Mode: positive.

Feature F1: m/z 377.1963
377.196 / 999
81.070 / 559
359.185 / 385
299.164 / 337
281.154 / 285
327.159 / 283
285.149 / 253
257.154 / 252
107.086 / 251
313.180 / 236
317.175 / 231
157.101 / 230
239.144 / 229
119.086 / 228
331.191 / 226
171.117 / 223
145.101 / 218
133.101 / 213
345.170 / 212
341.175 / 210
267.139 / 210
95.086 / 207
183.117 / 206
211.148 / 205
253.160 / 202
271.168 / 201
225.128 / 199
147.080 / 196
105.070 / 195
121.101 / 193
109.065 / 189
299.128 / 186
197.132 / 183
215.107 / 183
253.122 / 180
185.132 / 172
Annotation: Ion formula C21H29O6+; adduct and structure open. It comes off at 311 s.

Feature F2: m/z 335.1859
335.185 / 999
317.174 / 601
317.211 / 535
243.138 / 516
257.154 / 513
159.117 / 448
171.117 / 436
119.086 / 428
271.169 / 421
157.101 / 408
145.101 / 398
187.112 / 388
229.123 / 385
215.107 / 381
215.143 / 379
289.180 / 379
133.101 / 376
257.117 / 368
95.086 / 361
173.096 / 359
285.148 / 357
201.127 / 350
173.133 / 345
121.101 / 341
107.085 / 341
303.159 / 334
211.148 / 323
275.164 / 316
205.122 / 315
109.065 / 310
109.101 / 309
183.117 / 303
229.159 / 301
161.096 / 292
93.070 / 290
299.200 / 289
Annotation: Fragment formulas: 317.174 C19H25O4+, 257.154 C17H21O2+, 243.138 C16H19O2+. Ion formula C19H27O5+; adduct and structure open. It comes off at 312 s.

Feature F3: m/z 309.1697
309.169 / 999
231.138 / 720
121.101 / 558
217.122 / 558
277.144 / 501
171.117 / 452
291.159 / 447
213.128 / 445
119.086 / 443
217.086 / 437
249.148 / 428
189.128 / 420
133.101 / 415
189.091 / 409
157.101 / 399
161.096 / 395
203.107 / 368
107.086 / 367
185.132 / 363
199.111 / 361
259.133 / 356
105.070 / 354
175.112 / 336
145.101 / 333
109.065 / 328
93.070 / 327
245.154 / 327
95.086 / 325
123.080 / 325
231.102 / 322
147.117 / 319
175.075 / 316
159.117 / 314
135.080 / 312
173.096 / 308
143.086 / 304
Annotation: Fragments: 291.159 C17H23O4+, 277.144 C16H21O4+, 231.138 C15H19O2+, 217.122 C14H17O2+, 171.117 C13H15+, 121.101 C9H13+. Ion formula C17H25O5+; adduct and structure open. It comes off at 312 s.

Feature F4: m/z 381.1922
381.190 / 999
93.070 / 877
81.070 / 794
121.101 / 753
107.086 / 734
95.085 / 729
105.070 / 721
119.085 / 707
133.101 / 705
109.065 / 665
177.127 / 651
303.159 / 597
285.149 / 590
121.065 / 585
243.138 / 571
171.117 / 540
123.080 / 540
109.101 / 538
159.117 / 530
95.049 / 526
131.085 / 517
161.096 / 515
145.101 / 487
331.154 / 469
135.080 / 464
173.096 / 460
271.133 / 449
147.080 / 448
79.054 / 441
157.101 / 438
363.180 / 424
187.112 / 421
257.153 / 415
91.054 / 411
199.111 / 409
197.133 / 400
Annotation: C20H29O7+; most likely C20H28O7 as [M+H]+. No structure assigned. It comes off at 312 s.

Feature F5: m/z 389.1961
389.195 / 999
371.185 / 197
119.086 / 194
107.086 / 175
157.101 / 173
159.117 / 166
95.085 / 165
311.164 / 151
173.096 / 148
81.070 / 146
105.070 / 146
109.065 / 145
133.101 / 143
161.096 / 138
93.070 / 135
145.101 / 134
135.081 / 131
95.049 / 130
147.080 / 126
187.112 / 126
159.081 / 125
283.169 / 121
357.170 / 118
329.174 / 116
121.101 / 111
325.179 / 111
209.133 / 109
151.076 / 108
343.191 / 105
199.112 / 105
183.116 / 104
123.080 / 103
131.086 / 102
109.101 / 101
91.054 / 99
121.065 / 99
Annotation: Ion formula C22H29O6+; adduct and structure open. It comes off at 312 s.

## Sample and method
Source given for the study: environmental samples
Instrument: Q Exactive
Method: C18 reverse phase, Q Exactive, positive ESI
Extract: solid phase extraction (PPL), methanol
Material: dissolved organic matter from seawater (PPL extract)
Title: Lab ETNP 2017 and 2018
